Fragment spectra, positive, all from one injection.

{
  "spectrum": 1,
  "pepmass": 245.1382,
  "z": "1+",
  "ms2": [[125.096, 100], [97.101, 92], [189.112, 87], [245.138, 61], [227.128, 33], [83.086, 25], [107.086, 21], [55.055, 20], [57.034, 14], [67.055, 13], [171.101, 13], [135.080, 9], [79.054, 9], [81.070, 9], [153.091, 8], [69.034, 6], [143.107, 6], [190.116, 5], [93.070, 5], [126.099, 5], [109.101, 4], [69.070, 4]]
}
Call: Composition C12H21O5+; not identified further. RT = 3.1 min.
Assigned peaks: 245.138: precursor; 227.128: C12H19O4+ (H2O lost); 189.112: C9H17O4+ (C3H4O lost); 171.101: C9H15O3+ (C3H6O2 lost); 153.091: C9H13O2+ (C3H8O3 lost); 143.107: C8H15O2+ (C4H6O3 lost); 135.080: C9H11O+ (C3H10O4 lost); 125.096: C8H13O+ (C4H8O4 lost); 109.101: C8H13+ (C4H8O5 lost); 107.086: C8H11+ (C4H10O5 lost); 97.101: C7H13+ (C5H8O5 lost); 93.070: C7H9+ (C5H12O5 lost); 83.086: C6H11+ (C6H10O5 lost); 81.070: C6H9+ (C6H12O5 lost); 79.054: C6H7+ (C6H14O5 lost); 69.034: C4H5O+ (C8H16O4 lost); 67.055: C5H7+ (C7H14O5 lost); 57.034: C3H5O+ (C9H16O4 lost); 55.055: C4H7+ (C8H14O5 lost)

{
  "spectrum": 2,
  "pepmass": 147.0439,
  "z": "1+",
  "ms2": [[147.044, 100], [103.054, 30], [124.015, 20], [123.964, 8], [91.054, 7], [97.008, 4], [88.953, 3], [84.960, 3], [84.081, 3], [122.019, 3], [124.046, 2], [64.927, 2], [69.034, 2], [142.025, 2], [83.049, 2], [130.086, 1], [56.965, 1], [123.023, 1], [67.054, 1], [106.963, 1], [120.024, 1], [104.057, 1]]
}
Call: Composition C9H7O2+; not identified further. RT = 3.2 min.
Assigned peaks: 147.044: precursor; 103.054: C8H7+ (CO2 lost); 91.054: C7H7+ (C2O2 lost)

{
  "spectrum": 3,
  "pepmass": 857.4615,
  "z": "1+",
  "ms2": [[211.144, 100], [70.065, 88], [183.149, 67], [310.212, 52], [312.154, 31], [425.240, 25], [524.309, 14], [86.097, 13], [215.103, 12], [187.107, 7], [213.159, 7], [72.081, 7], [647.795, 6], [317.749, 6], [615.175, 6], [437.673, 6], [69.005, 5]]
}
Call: Ion C38H65N8O14+, likely [M+H]+ of C38H64N8O14; structure open. RT = 3.2 min.
Assigned peaks: 312.154: C14H22N3O5+; 310.212: C16H28N3O3+; 213.159: C11H21N2O2+; 211.144: C11H19N2O2+; 187.107: C8H15N2O3+; 183.149: C10H19N2O+; 86.097: C5H12N+; 72.081: C4H10N+; 70.065: C4H8N+

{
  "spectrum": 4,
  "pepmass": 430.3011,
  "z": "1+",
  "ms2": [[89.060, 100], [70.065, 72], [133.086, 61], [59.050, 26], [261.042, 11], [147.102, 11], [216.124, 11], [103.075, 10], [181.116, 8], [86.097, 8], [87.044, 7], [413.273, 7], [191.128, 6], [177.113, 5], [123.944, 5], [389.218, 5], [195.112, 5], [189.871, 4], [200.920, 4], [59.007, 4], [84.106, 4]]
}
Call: Composition C19H44NO9+; not identified further. RT = 3.2 min.
Assigned peaks: 413.273: C19H41O9+ (NH3 lost); 216.124: C10H18NO4+; 191.128: C9H19O4+; 177.113: C8H17O4+; 147.102: C7H15O3+; 133.086: C6H13O3+; 103.075: C5H11O2+; 89.060: C4H9O2+; 87.044: C4H7O2+; 59.050: C3H7O+

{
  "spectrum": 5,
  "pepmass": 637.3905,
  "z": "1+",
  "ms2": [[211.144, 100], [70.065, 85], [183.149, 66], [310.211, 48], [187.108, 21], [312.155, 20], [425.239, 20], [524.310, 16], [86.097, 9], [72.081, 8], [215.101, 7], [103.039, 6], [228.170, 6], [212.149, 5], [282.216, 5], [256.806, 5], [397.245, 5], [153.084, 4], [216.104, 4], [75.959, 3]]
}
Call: Ion C31H53N6O8+, likely [M+H]+ of C31H52N6O8; structure open. RT = 3.3 min.
Assigned peaks: 425.239: C20H33N4O6+; 397.245: C19H33N4O5+; 312.155: C14H22N3O5+; 228.170: C11H22N3O2+; 211.144: C11H19N2O2+; 187.108: C8H15N2O3+; 183.149: C10H19N2O+; 103.039: C4H7O3+; 86.097: C5H12N+; 72.081: C4H10N+; 70.065: C4H8N+

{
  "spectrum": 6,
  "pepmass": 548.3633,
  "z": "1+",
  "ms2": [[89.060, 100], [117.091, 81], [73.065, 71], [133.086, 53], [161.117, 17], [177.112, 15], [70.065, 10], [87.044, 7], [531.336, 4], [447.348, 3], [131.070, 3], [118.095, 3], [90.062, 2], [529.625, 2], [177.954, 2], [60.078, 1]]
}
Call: Ion C24H54NO12+, likely [M+NH4]+ of C24H50O12; structure open. Likely class: Organooxygen compounds. RT = 3.4 min.
Assigned peaks: 177.112: C8H17O4+; 161.117: C8H17O3+; 133.086: C6H13O3+; 117.091: C6H13O2+; 89.060: C4H9O2+; 87.044: C4H7O2+; 73.065: C4H9O+
Ranked candidates for C24H50O12 [M+NH4]+: CCOCCOCCOCCOCCOCCOCCOCCOCCOCCOCCOCCO (in silico): 0.20; CCC(O)COCCOCCOCCOCCOCCOCCOCCOCCOCCOCCO: 0.03; not listed: 0.77

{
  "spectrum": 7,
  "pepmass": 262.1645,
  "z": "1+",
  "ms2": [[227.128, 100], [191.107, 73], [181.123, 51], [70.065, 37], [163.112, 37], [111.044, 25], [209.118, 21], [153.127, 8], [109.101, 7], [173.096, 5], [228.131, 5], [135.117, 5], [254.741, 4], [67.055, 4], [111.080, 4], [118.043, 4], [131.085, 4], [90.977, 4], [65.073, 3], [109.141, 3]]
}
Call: Composition C12H24NO5+; not identified further. RT = 3.5 min.
Assigned peaks: 227.128: C12H19O4+ (H2O + NH3 lost); 209.118: C12H17O3+ (2 H2O + NH3 lost); 191.107: C12H15O2+ (H9NO3 lost); 181.123: C11H17O2+ (CH7NO3 lost); 173.096: C12H13O+ (H11NO4 lost); 163.112: C11H15O+ (CH9NO4 lost); 153.127: C10H17O+ (C2H7NO4 lost); 135.117: C10H15+ (C2H9NO5 lost); 111.044: C6H7O2+ (C6H17NO3 lost); 109.101: C8H13+ (C4H11NO5 lost)

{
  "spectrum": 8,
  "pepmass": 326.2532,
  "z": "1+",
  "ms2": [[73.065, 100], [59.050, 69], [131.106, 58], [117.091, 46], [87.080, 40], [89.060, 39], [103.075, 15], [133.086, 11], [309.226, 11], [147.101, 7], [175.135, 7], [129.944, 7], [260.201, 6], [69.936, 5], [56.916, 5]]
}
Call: Ion C15H36NO6+, likely [M+NH4]+ of C15H32O6; structure open. RT = 3.6 min.
Assigned peaks: 309.226: C15H33O6+ (NH3 lost); 147.101: C7H15O3+ (C8H21NO3 lost); 133.086: C6H13O3+ (C9H23NO3 lost); 131.106: C7H15O2+ (C8H21NO4 lost); 117.091: C6H13O2+; 103.075: C5H11O2+; 89.060: C4H9O2+; 87.080: C5H11O+; 73.065: C4H9O+; 59.050: C3H7O+
Ranked candidates for C15H32O6 [M+NH4]+: CCCOCCOCCOCCOCCOCCOCC: 0.44; not listed: 0.56

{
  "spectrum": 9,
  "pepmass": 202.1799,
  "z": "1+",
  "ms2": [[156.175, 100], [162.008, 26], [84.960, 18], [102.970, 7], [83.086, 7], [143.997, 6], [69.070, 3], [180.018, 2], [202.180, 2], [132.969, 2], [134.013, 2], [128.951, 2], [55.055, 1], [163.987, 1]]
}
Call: Ion C11H24NO2+, likely [M+H]+ of C11H23NO2; structure open. Likely class: Carboxylic acids and derivatives. RT = 3.9 min.
Assigned peaks: 202.180: precursor; 156.175: C10H22N+ (CH2O2 lost); 83.086: C6H11+ (C5H13NO2 lost)
Ranked candidates for C11H23NO2 [M+H]+: 2-aminoundecanoic acid, CCCCCCCCCC(N)C(=O)O: 0.45; CC(C)CCCCCCC(N)C(=O)O (in silico): 0.07; not listed: 0.48

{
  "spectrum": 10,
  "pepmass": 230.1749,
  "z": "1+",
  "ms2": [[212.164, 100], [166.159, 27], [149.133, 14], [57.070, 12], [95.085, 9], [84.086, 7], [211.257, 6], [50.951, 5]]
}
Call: Ion C12H24NO3+, likely [M+H]+ of C12H23NO3; structure open. RT = 4.0 min.
Assigned peaks: 212.164: C12H22NO2+ (H2O lost); 166.159: C11H20N+ (CH2O2 + H2O lost); 149.133: C11H17+ (CH7NO3 lost); 95.085: C7H11+ (C5H13NO3 lost); 57.070: C4H9+ (C8H15NO3 lost)
Ranked candidates for C12H23NO3 [M+H]+: 12-amino-12-oxododecanoic acid, NC(=O)CCCCCCCCCCC(=O)O (in silico): 0.21; not listed: 0.79

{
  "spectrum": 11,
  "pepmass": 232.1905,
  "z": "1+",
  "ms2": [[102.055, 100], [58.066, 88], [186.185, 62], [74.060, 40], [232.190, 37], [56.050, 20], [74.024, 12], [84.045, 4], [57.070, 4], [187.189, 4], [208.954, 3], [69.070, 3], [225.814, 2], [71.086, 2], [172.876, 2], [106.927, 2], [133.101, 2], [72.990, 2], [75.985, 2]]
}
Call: Ion C12H26NO3+, likely [M+H]+ of C12H25NO3; structure open. RT = 4.1 min.
Assigned peaks: 232.190: precursor; 186.185: C11H24NO+ (CH2O2 lost); 102.055: C4H8NO2+ (C8H18O lost); 74.060: C3H8NO+ (C9H18O2 lost); 74.024: C2H4NO2+ (C10H22O lost); 58.066: C3H8N+ (C9H18O3 lost); 56.050: C3H6N+ (C9H20O3 lost)
Ranked candidates for C12H25NO3 [M+H]+: 2-amino-4-octoxybutanoic acid, CCCCCCCCOCCC(N)C(=O)O: 0.41; not listed: 0.59

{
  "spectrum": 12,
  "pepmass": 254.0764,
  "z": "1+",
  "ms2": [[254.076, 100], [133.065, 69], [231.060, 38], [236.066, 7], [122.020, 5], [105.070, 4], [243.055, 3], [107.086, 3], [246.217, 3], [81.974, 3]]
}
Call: Unknown. RT = 4.1 min

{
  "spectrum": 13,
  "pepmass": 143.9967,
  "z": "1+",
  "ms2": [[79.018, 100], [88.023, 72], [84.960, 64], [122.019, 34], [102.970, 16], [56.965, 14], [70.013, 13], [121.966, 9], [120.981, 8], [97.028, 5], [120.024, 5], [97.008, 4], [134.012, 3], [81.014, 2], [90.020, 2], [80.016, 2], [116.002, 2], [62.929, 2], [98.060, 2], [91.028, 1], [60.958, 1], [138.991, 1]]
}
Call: Unassigned. RT = 4.2 min

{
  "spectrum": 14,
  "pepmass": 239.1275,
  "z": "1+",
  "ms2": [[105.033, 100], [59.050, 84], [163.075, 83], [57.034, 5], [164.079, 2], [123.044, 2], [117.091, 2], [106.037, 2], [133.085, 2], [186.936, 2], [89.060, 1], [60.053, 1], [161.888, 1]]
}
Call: Ion C13H19O4+, likely [M+H]+ of C13H18O4; structure open. RT = 4.3 min.
Assigned peaks: 163.075: C10H11O2+ (C3H8O2 lost); 105.033: C7H5O+ (C6H14O3 lost); 59.050: C3H7O+ (C10H12O3 lost); 57.034: C3H5O+ (C10H14O3 lost)
Ranked candidates for C13H18O4 [M+H]+: 2-[2-(2-methoxyethoxy)ethoxy]-1-phenylethanone, COCCOCCOCC(=O)c1ccccc1: 0.14; 1-(2-hydroxypropoxy)propan-2-yl benzoate, CC(O)COCC(C)OC(=O)c1ccccc1: 0.09; not listed: 0.77

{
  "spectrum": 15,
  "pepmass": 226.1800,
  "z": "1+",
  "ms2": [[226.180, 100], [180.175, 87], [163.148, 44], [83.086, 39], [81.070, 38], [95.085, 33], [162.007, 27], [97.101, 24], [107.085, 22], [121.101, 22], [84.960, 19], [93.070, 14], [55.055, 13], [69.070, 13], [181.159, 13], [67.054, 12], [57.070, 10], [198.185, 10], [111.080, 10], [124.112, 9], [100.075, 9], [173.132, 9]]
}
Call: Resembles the [M+H-H2O]+ spectrum of FA 13:1;O2 (m/z 227.1642); the precursor differs by +HN -O. That gives C13H24NO2+. Suggests O replaced by NH (such as acid to amide). Treat the relationship as a lead only. RT = 4.4 min.
Assigned peaks: 226.180: precursor; 181.159: C12H21O+ (CH3NO lost); 180.175: C12H22N+ (CH2O2 lost); 163.148: C12H19+ (CH5NO2 lost); 124.112: C8H14N+ (C5H10O2 lost); 121.101: C9H13+ (C4H11NO2 lost); 111.080: C7H11O+ (C6H13NO lost); 107.085: C8H11+ (C5H13NO2 lost); 100.075: C5H10NO+ (C8H14O lost); 97.101: C7H13+ (C6H11NO2 lost); 95.085: C7H11+ (C6H13NO2 lost); 93.070: C7H9+ (C6H15NO2 lost); 83.086: C6H11+ (C7H13NO2 lost); 81.070: C6H9+ (C7H15NO2 lost); 69.070: C5H9+ (C8H15NO2 lost); 67.054: C5H7+ (C8H17NO2 lost); 57.070: C4H9+ (C9H15NO2 lost); 55.055: C4H7+ (C9H17NO2 lost)

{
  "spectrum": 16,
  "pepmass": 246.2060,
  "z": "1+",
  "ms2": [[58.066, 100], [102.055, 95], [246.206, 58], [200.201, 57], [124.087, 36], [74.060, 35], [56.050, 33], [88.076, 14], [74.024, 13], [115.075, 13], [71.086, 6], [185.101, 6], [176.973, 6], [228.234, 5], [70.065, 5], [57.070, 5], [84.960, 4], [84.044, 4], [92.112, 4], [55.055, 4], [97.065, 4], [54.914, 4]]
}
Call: Ion C13H28NO3+, likely [M+H]+ of C13H27NO3; structure open. Likely class: Carboxylic acids and derivatives. RT = 4.4 min.
Assigned peaks: 246.206: precursor; 200.201: C12H26NO+ (CH2O2 lost); 115.075: C6H11O2+ (C7H17NO lost); 102.055: C4H8NO2+ (C9H20O lost); 88.076: C4H10NO+ (C9H18O2 lost); 74.060: C3H8NO+ (C10H20O2 lost); 74.024: C2H4NO2+ (C11H24O lost); 71.086: C5H11+ (C8H17NO3 lost); 70.065: C4H8N+ (C9H20O3 lost); 58.066: C3H8N+ (C10H20O3 lost); 57.070: C4H9+ (C9H19NO3 lost); 56.050: C3H6N+ (C10H22O3 lost)

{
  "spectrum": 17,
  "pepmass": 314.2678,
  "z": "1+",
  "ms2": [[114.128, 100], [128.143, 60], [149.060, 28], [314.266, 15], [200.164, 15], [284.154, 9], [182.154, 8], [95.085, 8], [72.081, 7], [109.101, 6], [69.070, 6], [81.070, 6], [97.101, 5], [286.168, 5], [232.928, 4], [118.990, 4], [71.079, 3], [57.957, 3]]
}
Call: Composition C18H36NO3+; not identified further. RT = 4.4 min.
Assigned peaks: 314.266: precursor; 200.164: C11H22NO2+ (C7H14O lost); 182.154: C11H20NO+ (C7H16O2 lost); 128.143: C8H18N+ (C10H18O3 lost); 114.128: C7H16N+; 109.101: C8H13+; 97.101: C7H13+; 95.085: C7H11+; 81.070: C6H9+; 72.081: C4H10N+; 69.070: C5H9+

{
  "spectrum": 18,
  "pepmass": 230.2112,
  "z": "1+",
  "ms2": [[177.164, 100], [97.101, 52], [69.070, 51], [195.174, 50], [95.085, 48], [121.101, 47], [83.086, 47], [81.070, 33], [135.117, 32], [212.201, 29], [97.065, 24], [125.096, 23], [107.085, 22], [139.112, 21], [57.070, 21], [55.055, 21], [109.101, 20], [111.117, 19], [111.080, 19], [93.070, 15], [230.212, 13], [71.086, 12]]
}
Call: Composition C13H28NO2+; not identified further. RT = 4.5 min.
Assigned peaks: 230.212: precursor; 212.201: C13H26NO+ (H2O lost); 195.174: C13H23O+ (H2O + NH3 lost); 177.164: C13H21+ (2 H2O + NH3 lost); 135.117: C10H15+ (C3H13NO2 lost); 125.096: C8H13O+ (C5H15NO lost); 121.101: C9H13+ (C4H15NO2 lost); 111.117: C8H15+ (C5H13NO2 lost); 111.080: C7H11O+ (C6H17NO lost); 109.101: C8H13+ (C5H15NO2 lost); 107.085: C8H11+ (C5H17NO2 lost); 97.101: C7H13+ (C6H15NO2 lost); 97.065: C6H9O+ (C7H19NO lost); 95.085: C7H11+ (C6H17NO2 lost); 93.070: C7H9+ (C6H19NO2 lost); 83.086: C6H11+ (C7H17NO2 lost); 81.070: C6H9+ (C7H19NO2 lost); 71.086: C5H11+ (C8H17NO2 lost); 69.070: C5H9+ (C8H19NO2 lost); 57.070: C4H9+ (C9H19NO2 lost); 55.055: C4H7+ (C9H21NO2 lost)

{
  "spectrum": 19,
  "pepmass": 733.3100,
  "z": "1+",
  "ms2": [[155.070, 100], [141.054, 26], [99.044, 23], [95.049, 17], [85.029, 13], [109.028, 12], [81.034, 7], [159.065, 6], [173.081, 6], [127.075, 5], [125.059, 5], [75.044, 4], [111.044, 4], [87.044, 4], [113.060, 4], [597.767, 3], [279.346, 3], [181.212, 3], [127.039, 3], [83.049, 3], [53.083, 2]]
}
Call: Formula C30H52O20 ([M+H]+), rings plus double bonds: 5. No structure assigned. RT = 4.6 min.
Assigned peaks: 173.081: C8H13O4+; 159.065: C7H11O4+; 155.070: C8H11O3+; 141.054: C7H9O3+; 127.075: C7H11O2+; 125.059: C7H9O2+; 111.044: C6H7O2+; 109.028: C6H5O2+; 99.044: C5H7O2+; 95.049: C6H7O+; 87.044: C4H7O2+; 85.029: C4H5O2+; 81.034: C5H5O+; 75.044: C3H7O2+

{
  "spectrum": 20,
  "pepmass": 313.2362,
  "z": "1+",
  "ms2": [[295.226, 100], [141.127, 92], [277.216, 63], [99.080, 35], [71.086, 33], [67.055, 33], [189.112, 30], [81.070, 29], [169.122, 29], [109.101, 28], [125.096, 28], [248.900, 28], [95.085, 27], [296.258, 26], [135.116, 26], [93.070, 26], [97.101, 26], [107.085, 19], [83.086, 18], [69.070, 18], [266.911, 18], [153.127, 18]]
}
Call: Composition C18H33O4+; not identified further. RT = 4.8 min.
Assigned peaks: 295.226: C18H31O3+ (H2O lost); 277.216: C18H29O2+ (2 H2O lost); 189.112: C9H17O4+ (C9H16 lost); 169.122: C10H17O2+ (C8H16O2 lost); 153.127: C10H17O+ (C8H16O3 lost); 141.127: C9H17O+ (C9H16O3 lost); 135.116: C10H15+ (C8H18O4 lost); 125.096: C8H13O+ (C10H20O3 lost); 109.101: C8H13+; 107.085: C8H11+; 99.080: C6H11O+; 97.101: C7H13+; 95.085: C7H11+; 93.070: C7H9+; 83.086: C6H11+; 81.070: C6H9+; 71.086: C5H11+; 69.070: C5H9+; 67.055: C5H7+

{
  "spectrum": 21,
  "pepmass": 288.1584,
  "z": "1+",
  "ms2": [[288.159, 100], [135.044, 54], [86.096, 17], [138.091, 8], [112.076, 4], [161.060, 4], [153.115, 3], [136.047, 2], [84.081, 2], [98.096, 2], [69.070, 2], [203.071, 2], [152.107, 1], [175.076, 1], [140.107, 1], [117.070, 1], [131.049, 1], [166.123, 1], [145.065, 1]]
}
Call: C17H21NO3, seen as [M+H]+. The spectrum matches Piperanine, O=C(C=CCCc1ccc2c(c1)OCO2)N1CCCCC1 (MSI level 2). RT = 5.2 min.
Assigned peaks: 288.159: precursor; 203.071: C12H11O3+ (C5H11N lost); 175.076: C11H11O2+ (C6H11NO lost); 166.123: C10H16NO+ (C7H6O2 lost); 161.060: C10H9O2+ (C7H13NO lost); 152.107: C9H14NO+ (C8H8O2 lost); 145.065: C10H9O+ (C7H13NO2 lost); 140.107: C8H14NO+ (C9H8O2 lost); 138.091: C8H12NO+ (C9H10O2 lost); 135.044: C8H7O2+ methylenedioxybenzyl or methoxybenzoyl; 131.049: C9H7O+ (C8H15NO2 lost); 117.070: C9H9+ (C8H13NO3 lost); 112.076: C6H10NO+ (C11H12O2 lost); 98.096: C6H12N+ (C11H10O3 lost); 86.096: C5H12N+; 84.081: C5H10N+ tetrahydropyridinium (piperidine type); 69.070: C5H9+

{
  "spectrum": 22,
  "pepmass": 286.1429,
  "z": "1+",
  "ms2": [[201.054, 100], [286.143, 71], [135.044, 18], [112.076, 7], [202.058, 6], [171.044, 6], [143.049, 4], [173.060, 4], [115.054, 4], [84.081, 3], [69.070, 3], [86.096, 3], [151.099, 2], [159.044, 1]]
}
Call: [M+H]+, C17H19NO3, O=C(C=CC=Cc1ccc2c(c1)OCO2)N1CCCCC1, Piperine [level 2]. RT = 5.3 min.
Assigned peaks: 286.143: precursor; 201.054: C12H9O3+ (C5H11N lost); 173.060: C11H9O2+ (C6H11NO lost); 171.044: C11H7O2+ (C6H13NO lost); 159.044: C10H7O2+ (C7H13NO lost); 143.049: C10H7O+ (C7H13NO2 lost); 135.044: C8H7O2+ (C9H13NO lost); 115.054: C9H7+ (C8H13NO3 lost); 112.076: C6H10NO+ (C11H10O2 lost); 86.096: C5H12N+; 84.081: C5H10N+ tetrahydropyridinium (piperidine type); 69.070: C5H9+

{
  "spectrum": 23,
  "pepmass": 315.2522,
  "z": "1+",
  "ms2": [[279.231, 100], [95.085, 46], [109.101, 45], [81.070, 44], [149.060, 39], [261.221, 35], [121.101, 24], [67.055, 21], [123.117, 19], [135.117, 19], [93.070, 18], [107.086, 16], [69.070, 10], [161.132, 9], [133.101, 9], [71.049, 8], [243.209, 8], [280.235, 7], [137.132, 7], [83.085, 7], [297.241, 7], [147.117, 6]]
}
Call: Ion C18H35O4+, likely [M+H]+ of C18H34O4; structure open. Likely class: Fatty Acyls. RT = 5.3 min.
Assigned peaks: 297.241: C18H33O3+ (H2O lost); 279.231: C18H31O2+ (2 H2O lost); 261.221: C18H29O+ (3 H2O lost); 243.209: C18H27+ (H8O4 lost); 161.132: C12H17+ (C6H18O4 lost); 147.117: C11H15+ (C7H20O4 lost); 137.132: C10H17+ (C8H18O4 lost); 135.117: C10H15+ (C8H20O4 lost); 133.101: C10H13+ (C8H22O4 lost); 123.117: C9H15+ (C9H20O4 lost); 121.101: C9H13+ (C9H22O4 lost); 109.101: C8H13+; 107.086: C8H11+; 95.085: C7H11+; 93.070: C7H9+; 83.085: C6H11+; 81.070: C6H9+; 71.049: C4H7O+; 69.070: C5H9+; 67.055: C5H7+

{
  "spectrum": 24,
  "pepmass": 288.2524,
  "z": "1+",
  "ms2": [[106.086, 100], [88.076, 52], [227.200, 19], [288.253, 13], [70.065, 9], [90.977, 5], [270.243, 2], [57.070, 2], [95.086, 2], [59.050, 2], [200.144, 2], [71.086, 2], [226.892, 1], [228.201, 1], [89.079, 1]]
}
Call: Neutral formula C16H33NO3 ([M+H]+); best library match Lauryl diethanolamide, SMILES CCCCCCCCCCCC(=O)N(CCO)CCO. The spectrum does not place double bonds or branches. RT = 5.5 min.
Assigned peaks: 288.253: precursor; 270.243: C16H32NO2+ (H2O lost); 227.200: C14H27O2+ (C2H7NO lost); 106.086: C4H12NO2+ (C12H22O lost); 95.086: C7H11+ (C9H23NO3 lost); 88.076: C4H10NO+; 71.086: C5H11+; 70.065: C4H8N+; 57.070: C4H9+

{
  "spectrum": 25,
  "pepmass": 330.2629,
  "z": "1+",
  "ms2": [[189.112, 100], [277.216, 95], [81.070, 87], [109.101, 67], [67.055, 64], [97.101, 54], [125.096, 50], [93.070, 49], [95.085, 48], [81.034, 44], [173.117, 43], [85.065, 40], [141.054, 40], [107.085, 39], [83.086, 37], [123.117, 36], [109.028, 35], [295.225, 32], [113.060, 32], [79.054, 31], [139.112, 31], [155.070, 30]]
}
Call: Ion C18H36NO4+, likely [M+NH4]+ of C18H32O4; structure open. RT = 5.5 min.
Assigned peaks: 295.225: C18H31O3+ (H2O + NH3 lost); 277.216: C18H29O2+ (2 H2O + NH3 lost); 189.112: C9H17O4+ (C9H19N lost); 173.117: C9H17O3+ (C9H19NO lost); 155.070: C8H11O3+ (C10H25NO lost); 141.054: C7H9O3+ (C11H27NO lost); 139.112: C9H15O+ (C9H21NO3 lost); 125.096: C8H13O+; 123.117: C9H15+; 113.060: C6H9O2+; 109.101: C8H13+; 109.028: C6H5O2+; 107.085: C8H11+; 97.101: C7H13+; 95.085: C7H11+; 93.070: C7H9+; 85.065: C5H9O+; 83.086: C6H11+; 81.070: C6H9+; 81.034: C5H5O+; 79.054: C6H7+; 67.055: C5H7+

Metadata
Species: Homo sapiens
Acquired on: Q Exactive
Preparation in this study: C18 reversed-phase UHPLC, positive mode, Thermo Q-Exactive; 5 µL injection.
Time: 19:00
Method: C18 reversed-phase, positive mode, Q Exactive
Study: SEED - - part 1 Jan 2018
Tags: SEED, Human
